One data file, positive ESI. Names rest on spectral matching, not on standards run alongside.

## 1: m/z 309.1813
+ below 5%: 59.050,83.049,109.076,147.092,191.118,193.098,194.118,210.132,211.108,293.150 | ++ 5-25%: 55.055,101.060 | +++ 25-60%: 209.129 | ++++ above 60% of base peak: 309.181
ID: Best ion formula, uncertain: C16H25N2O4+. RT 2.3 min.
Peaks: 309.181: C16H25N2O4+ (precursor) | 293.150: C15H21N2O4+ | 211.108: C10H15N2O3+ | 209.129: C11H17N2O2+ | 194.118: C11H16NO2+ | 193.098: C10H13N2O2+ | 191.118: C11H15N2O+ | 147.092: C9H11N2+ | 109.076: C6H9N2+ | 101.060: C5H9O2+ | 83.049: C5H7O+ | 59.050: C3H7O+ | 55.055: C4H7+

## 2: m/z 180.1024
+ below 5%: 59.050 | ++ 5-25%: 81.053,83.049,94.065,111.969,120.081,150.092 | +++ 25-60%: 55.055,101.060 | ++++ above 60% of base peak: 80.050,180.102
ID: Ion formula C10H14NO2+; adduct and structure open. RT 2.3 min.
Peaks: 180.102: C10H14NO2+ (precursor) | 150.092: C9H12NO+ | 120.081: C8H10N+ | 101.060: C5H9O2+ | 94.065: C6H8N+ | 83.049: C5H7O+ | 80.050: C5H6N+ | 59.050: C3H7O+ | 55.055: C4H7+
Chance of each structure for C10H14NO2 [M]+: 0.29 carboxybutylpyridinium, O=C(O)CCCC[n+]1ccccc1 | 0.71 other

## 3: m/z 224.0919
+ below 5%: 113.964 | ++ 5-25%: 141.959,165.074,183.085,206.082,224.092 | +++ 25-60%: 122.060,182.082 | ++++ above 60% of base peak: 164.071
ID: Ion C11H14NO4+, likely [M+H]+ of C11H13NO4; structure open. RT 2.4 min.
Peaks: 224.092: C11H14NO4+ (precursor) | 206.082: C11H12NO3+ | 182.082: C9H12NO3+ | 164.071: C9H10NO2+ | 122.060: C7H8NO+
Chance of each structure for C11H13NO4 [M+H]+: 0.13 3-(3-acetamido-4-hydroxyphenyl)propanoic acid, CC(=O)Nc1cc(CCC(=O)O)ccc1O | 0.87 other

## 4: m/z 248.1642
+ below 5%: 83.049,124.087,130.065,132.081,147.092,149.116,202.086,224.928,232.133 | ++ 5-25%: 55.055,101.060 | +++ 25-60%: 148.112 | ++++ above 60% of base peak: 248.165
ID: Ion formula C15H22NO2+; adduct and structure open. RT 2.4 min.
Peaks: 248.165: C15H22NO2+ (precursor) | 232.133: C14H18NO2+ | 148.112: C10H14N+ | 132.081: C9H10N+ | 130.065: C9H8N+ | 101.060: C5H9O2+ | 83.049: C5H7O+ | 55.055: C4H7+

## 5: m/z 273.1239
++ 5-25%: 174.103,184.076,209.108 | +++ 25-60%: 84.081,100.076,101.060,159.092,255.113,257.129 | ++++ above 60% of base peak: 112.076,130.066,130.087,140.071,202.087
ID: Ion C15H17N2O3+, likely [M+H]+ of C15H16N2O3; structure open. RT 2.5 min.
Peaks: 255.113: C15H15N2O2+ | 209.108: C14H13N2+ | 202.087: C12H12NO2+ | 184.076: C12H10NO+ | 159.092: C10H11N2+ | 140.071: C7H10NO2+ | 130.087: C6H12NO2+ | 130.066: C9H8N+ | 112.076: C6H10NO+ | 101.060: C5H9O2+ | 100.076: C5H10NO+ | 84.081: C5H10N+

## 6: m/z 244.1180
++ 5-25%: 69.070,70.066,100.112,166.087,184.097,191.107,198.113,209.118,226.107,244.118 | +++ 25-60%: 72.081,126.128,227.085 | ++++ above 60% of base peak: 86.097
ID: Ion C11H18NO5+, likely [M+H]+ of C11H17NO5; structure open. Class: Carboxylic acids and derivatives. RT 2.5 min.
Peaks: 244.118: C11H18NO5+ (precursor) | 226.107: C11H16NO4+ | 198.113: C10H16NO3+ | 184.097: C9H14NO3+ | 166.087: C9H12NO2+ | 126.128: C8H16N+ | 100.112: C6H14N+ | 86.097: C5H12N+ | 72.081: C4H10N+ | 70.066: C4H8N+ | 69.070: C5H9+

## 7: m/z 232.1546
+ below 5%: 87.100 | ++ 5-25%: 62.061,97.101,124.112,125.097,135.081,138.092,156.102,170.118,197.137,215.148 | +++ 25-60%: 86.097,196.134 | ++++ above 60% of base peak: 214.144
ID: Ion formula C11H22NO4+; adduct and structure open. RT 2.5 min.
Peaks: 214.144: C11H20NO3+ | 196.134: C11H18NO2+ | 170.118: C9H16NO2+ | 156.102: C8H14NO2+ | 138.092: C8H12NO+ | 135.081: C9H11O+ | 125.097: C8H13O+ | 124.112: C8H14N+ | 97.101: C7H13+ | 86.097: C5H12N+ | 62.061: C2H8NO+

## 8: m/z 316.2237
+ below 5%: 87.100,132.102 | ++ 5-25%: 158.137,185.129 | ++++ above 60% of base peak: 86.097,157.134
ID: Ion C15H30N3O4+, likely [M+H]+ of C15H29N3O4; structure open. RT 2.6 min.
Peaks: 185.129: C9H17N2O2+ | 157.134: C8H17N2O+ | 132.102: C6H14NO2+ | 86.097: C5H12N+
Chance of each structure for C15H29N3O4 [M+H]+: 0.08 Ala-Ile-Ile, CCC(C)C(NC(=O)C(NC(=O)C(C)N)C(C)CC)C(=O)O | 0.06 Ala-Ile-Leu, CCC(C)C(NC(=O)C(C)N)C(=O)NC(CC(C)C)C(=O)O | 0.05 Ala-Leu-Ile, CCC(C)C(NC(=O)C(CC(C)C)NC(=O)C(C)N)C(=O)O | 0.03 Ala-Leu-Leu, CC(C)CC(NC(=O)C(CC(C)C)NC(=O)C(C)N)C(=O)O | 0.78 other

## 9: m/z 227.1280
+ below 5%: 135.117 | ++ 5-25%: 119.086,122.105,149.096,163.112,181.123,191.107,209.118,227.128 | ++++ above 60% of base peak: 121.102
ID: Ion formula C12H19O4+; adduct and structure open. RT 2.6 min.
Peaks: 227.128: C12H19O4+ (precursor) | 209.118: C12H17O3+ | 191.107: C12H15O2+ | 181.123: C11H17O2+ | 163.112: C11H15O+ | 149.096: C10H13O+ | 135.117: C10H15+ | 121.102: C9H13+ | 119.086: C9H11+

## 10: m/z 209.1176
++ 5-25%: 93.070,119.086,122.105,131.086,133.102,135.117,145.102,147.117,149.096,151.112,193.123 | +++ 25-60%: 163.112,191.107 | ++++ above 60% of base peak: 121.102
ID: Ion formula C12H17O3+; adduct and structure open. RT 2.6 min.
Peaks: 191.107: C12H15O2+ | 163.112: C11H15O+ | 151.112: C10H15O+ | 149.096: C10H13O+ | 147.117: C11H15+ | 145.102: C11H13+ | 135.117: C10H15+ | 133.102: C10H13+ | 131.086: C10H11+ | 121.102: C9H13+ | 119.086: C9H11+ | 93.070: C7H9+

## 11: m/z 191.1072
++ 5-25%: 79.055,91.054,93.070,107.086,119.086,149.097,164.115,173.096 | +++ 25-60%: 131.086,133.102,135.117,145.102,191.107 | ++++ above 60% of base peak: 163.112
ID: Ion formula C12H15O2+; adduct and structure open. RT 2.6 min.
Peaks: 191.107: C12H15O2+ (precursor) | 173.096: C12H13O+ | 163.112: C11H15O+ | 149.097: C10H13O+ | 145.102: C11H13+ | 135.117: C10H15+ | 133.102: C10H13+ | 131.086: C10H11+ | 119.086: C9H11+ | 107.086: C8H11+ | 93.070: C7H9+ | 91.054: C7H7+ | 79.055: C6H7+

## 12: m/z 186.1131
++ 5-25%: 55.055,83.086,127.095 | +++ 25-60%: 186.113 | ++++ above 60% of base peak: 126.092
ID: Ion C9H16NO3+, likely [M+H]+ of C9H15NO3; structure open. RT 2.6 min.
Peaks: 186.113: C9H16NO3+ (precursor) | 126.092: C7H12NO+ | 83.086: C6H11+ | 55.055: C4H7+

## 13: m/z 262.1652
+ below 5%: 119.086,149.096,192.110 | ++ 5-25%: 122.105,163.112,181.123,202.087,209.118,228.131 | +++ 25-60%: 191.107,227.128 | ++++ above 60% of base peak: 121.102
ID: Ion formula C12H24NO5+; adduct and structure open. RT 2.6 min.
Peaks: 227.128: C12H19O4+ | 209.118: C12H17O3+ | 191.107: C12H15O2+ | 181.123: C11H17O2+ | 163.112: C11H15O+ | 149.096: C10H13O+ | 121.102: C9H13+ | 119.086: C9H11+

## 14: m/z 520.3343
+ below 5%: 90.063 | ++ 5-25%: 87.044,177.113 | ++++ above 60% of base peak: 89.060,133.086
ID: [M+NH4]+ of undecaethylene glycol (C22H46O12); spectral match. OCCOCCOCCOCCOCCOCCOCCOCCOCCOCCOCCO. RT 2.6 min.
Peaks: 177.113: C8H17O4+ from *CCOCCOCCOCCO | 133.086: C6H13O3+ from *CCOCCOCCO | 89.060: C4H9O2+ from *CCOCCO | 87.044: C4H7O2+

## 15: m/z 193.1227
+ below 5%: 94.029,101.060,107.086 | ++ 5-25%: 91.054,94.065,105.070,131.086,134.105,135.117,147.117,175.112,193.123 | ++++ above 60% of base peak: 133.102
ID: Ion formula C12H17O2+; adduct and structure open. RT 2.6 min.
Peaks: 193.123: C12H17O2+ (precursor) | 175.112: C12H15O+ | 147.117: C11H15+ | 135.117: C10H15+ | 133.102: C10H13+ | 131.086: C10H11+ | 107.086: C8H11+ | 105.070: C8H9+ | 101.060: C5H9O2+ | 91.054: C7H7+

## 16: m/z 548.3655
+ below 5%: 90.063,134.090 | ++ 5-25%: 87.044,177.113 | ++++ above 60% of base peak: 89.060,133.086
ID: Ion C24H54NO12+, likely [M+NH4]+ of C24H50O12; structure open. Class: Organooxygen compounds. RT 2.7 min.
Peaks: 177.113: C8H17O4+ | 133.086: C6H13O3+ | 89.060: C4H9O2+ | 87.044: C4H7O2+
Chance of each structure for C24H50O12 [M+NH4]+: 0.13 CCOCCOCCOCCOCCOCCOCCOCCOCCOCCOCCOCCO (in silico) | 0.87 other

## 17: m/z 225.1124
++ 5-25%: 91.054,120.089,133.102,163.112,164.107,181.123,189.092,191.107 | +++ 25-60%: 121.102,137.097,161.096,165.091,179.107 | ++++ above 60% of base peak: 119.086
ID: Ion formula C12H17O4+; adduct and structure open. RT 2.7 min.
Peaks: 189.092: C12H13O2+ | 181.123: C11H17O2+ | 179.107: C11H15O2+ | 165.091: C10H13O2+ | 163.112: C11H15O+ | 161.096: C11H13O+ | 137.097: C9H13O+ | 133.102: C10H13+ | 121.102: C9H13+ | 119.086: C9H11+ | 91.054: C7H7+

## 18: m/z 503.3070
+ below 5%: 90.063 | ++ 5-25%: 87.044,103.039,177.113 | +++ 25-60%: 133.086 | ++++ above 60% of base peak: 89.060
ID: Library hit: undecaethylene glycol; C22H46O12; [M+H]+; OCCOCCOCCOCCOCCOCCOCCOCCOCCOCCOCCO. RT 2.7 min.
Peaks: 177.113: C8H17O4+ from *CCOCCOCCOCCO | 133.086: C6H13O3+ from *CCOCCOCCO | 89.060: C4H9O2+ from *CCOCCO | 87.044: C4H7O2+

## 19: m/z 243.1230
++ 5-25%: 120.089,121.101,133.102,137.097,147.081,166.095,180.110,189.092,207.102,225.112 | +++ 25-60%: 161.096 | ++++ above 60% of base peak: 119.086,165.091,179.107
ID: Ion C12H19O5+, likely [M+H]+ of C12H18O5; structure open. RT 2.7 min.
Peaks: 225.112: C12H17O4+ | 207.102: C12H15O3+ | 189.092: C12H13O2+ | 179.107: C11H15O2+ | 165.091: C10H13O2+ | 161.096: C11H13O+ | 147.081: C10H11O+ | 137.097: C9H13O+ | 133.102: C10H13+ | 121.101: C9H13+ | 119.086: C9H11+

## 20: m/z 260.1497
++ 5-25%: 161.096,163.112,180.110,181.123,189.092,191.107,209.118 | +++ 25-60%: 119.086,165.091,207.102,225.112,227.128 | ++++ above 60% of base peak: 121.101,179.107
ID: Ion formula C12H22NO5+; adduct and structure open. RT 2.7 min.
Peaks: 225.112: C12H17O4+ | 207.102: C12H15O3+ | 189.092: C12H13O2+ | 181.123: C11H17O2+ | 179.107: C11H15O2+ | 165.091: C10H13O2+ | 163.112: C11H15O+ | 161.096: C11H13O+ | 121.101: C9H13+ | 119.086: C9H11+

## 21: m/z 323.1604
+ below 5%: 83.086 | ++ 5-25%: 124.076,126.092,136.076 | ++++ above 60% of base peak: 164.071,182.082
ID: Best ion formula, uncertain: C16H23N2O5+. RT 2.7 min.
Peaks: 182.082: C9H12NO3+ | 164.071: C9H10NO2+ | 136.076: C8H10NO+ | 126.092: C7H12NO+ | 124.076: C7H10NO+ | 83.086: C6H11+

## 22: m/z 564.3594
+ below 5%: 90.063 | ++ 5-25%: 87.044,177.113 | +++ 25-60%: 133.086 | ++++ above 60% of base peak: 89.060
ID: [M+NH4]+ of dodecaethylene glycol (C24H50O13); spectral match. OCCOCCOCCOCCOCCOCCOCCOCCOCCOCCOCCOCCO. RT 2.7 min.
Peaks: 177.113: C8H17O4+ from *CCOCCOCCOCCO | 133.086: C6H13O3+ from *CCOCCOCCO | 89.060: C4H9O2+ from *CCOCCO | 87.044: C4H7O2+

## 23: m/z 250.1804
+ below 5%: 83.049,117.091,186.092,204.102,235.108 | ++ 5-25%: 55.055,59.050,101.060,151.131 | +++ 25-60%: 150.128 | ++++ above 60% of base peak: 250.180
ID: Ion formula C15H24NO2+; adduct and structure open. RT 2.8 min.
Peaks: 250.180: C15H24NO2+ (precursor) | 150.128: C10H16N+ | 117.091: C6H13O2+ | 101.060: C5H9O2+ | 83.049: C5H7O+ | 59.050: C3H7O+ | 55.055: C4H7+

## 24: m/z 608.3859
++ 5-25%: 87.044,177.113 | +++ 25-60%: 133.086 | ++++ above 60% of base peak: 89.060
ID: [M+NH4]+ of C26H54O14. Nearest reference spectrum HO-PEG13-OH, OCCOCCOCCOCCOCCOCCOCCOCCOCCOCCOCCOCCOCCO; the fit is partial, so an isomer is as likely. RT 2.8 min.
Peaks: 177.113: C8H17O4+ | 133.086: C6H13O3+ | 89.060: C4H9O2+ | 87.044: C4H7O2+

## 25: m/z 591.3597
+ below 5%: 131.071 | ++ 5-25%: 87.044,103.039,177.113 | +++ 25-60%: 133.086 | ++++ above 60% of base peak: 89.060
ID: Formula C26H54O14, ion [M+H]+. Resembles HO-PEG13-OH (OCCOCCOCCOCCOCCOCCOCCOCCOCCOCCOCCOCCOCCO) but not peak for peak; possibly an isomer. RT 2.8 min.
Peaks: 177.113: C8H17O4+ | 133.086: C6H13O3+ | 131.071: C6H11O3+ | 89.060: C4H9O2+ | 87.044: C4H7O2+

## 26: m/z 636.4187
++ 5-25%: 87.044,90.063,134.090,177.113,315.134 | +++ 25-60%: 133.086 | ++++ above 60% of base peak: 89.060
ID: Ion C28H62NO14+, likely [M+NH4]+ of C28H58O14; structure open. RT 2.8 min.
Peaks: 177.113: C8H17O4+ | 133.086: C6H13O3+ | 89.060: C4H9O2+ | 87.044: C4H7O2+
Chance of each structure for C28H58O14 [M+NH4]+: 0.19 CCOCCOCCOCCOCCOCCOCCOCCOCCOCCOCCOCCOCCOCCO | 0.13 OCCOCCOCCOCCOCCOCCOCCCCOCCOCCOCCOCCOCCOCCO (in silico) | 0.68 other

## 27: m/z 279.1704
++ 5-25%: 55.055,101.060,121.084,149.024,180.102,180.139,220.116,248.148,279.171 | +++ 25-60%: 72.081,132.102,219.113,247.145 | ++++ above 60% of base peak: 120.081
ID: Ion formula C15H23N2O3+; adduct and structure open. RT 2.8 min.
Peaks: 279.171: C15H23N2O3+ (precursor) | 247.145: C14H19N2O2+ | 219.113: C12H15N2O2+ | 180.139: C11H18NO+ | 180.102: C10H14NO2+ | 149.024: C8H5O3+ | 132.102: C6H14NO2+ | 120.081: C8H10N+ | 101.060: C5H9O2+ | 72.081: C4H10N+ | 55.055: C4H7+

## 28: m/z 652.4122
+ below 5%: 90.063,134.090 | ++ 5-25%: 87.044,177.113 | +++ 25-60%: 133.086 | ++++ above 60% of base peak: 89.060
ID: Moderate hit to HO-PEG14-OH, OCCOCCOCCOCCOCCOCCOCCOCCOCCOCCOCCOCCOCCOCCO; C28H58O15 as [M+NH4]+. The formula is firmer than the structure. RT 2.8 min.
Peaks: 177.113: C8H17O4+ | 133.086: C6H13O3+ | 89.060: C4H9O2+ | 87.044: C4H7O2+

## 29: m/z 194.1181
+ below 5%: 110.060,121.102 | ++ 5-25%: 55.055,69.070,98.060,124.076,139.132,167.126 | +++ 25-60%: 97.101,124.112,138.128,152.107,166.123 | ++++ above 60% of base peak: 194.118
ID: Ion formula C11H16NO2+; adduct and structure open. RT 2.9 min.
Peaks: 194.118: C11H16NO2+ (precursor) | 166.123: C10H16NO+ | 152.107: C9H14NO+ | 138.128: C9H16N+ | 124.112: C8H14N+ | 124.076: C7H10NO+ | 121.102: C9H13+ | 110.060: C6H8NO+ | 98.060: C5H8NO+ | 97.101: C7H13+ | 69.070: C5H9+ | 55.055: C4H7+

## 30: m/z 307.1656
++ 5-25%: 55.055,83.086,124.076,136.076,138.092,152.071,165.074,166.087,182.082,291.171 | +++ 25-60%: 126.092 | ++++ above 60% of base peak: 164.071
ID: Best ion formula, uncertain: C16H23N2O4+. RT 2.9 min.
Peaks: 182.082: C9H12NO3+ | 166.087: C9H12NO2+ | 164.071: C9H10NO2+ | 152.071: C8H10NO2+ | 138.092: C8H12NO+ | 136.076: C8H10NO+ | 126.092: C7H12NO+ | 124.076: C7H10NO+ | 83.086: C6H11+ | 55.055: C4H7+

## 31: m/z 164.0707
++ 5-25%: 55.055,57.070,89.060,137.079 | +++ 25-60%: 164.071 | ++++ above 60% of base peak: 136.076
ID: Ion formula C9H10NO2+; adduct and structure open. Co-elutes with scan 30, which gives this ion as a fragment: possibly formed in the source. RT 2.9 min.
Peaks: 164.071: C9H10NO2+ (precursor) | 136.076: C8H10NO+ | 55.055: C4H7+

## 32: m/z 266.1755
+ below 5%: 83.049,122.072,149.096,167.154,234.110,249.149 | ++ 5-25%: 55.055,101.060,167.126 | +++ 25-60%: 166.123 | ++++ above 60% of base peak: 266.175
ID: Ion formula C15H24NO3+; adduct and structure open. RT 3.0 min.
Peaks: 266.175: C15H24NO3+ (precursor) | 249.149: C15H21O3+ | 166.123: C10H16NO+ | 149.096: C10H13O+ | 101.060: C5H9O2+ | 83.049: C5H7O+ | 55.055: C4H7+

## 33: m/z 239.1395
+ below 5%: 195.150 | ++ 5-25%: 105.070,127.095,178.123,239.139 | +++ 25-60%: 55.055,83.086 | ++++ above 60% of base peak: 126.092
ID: Ion formula C12H19N2O3+; adduct and structure open. RT 3.0 min.
Peaks: 239.139: C12H19N2O3+ (precursor) | 195.150: C11H19N2O+ | 178.123: C11H16NO+ | 126.092: C7H12NO+ | 105.070: C8H9+ | 83.086: C6H11+ | 55.055: C4H7+

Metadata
Sample origin: Homo sapiens
Acquired on: Q Exactive
Run details: material: feces; extract: methanol-water (1:1); method: Q Exactive, C18 reverse phase, positive mode; material form: aqueous; treatment: vegan diet
Dataset: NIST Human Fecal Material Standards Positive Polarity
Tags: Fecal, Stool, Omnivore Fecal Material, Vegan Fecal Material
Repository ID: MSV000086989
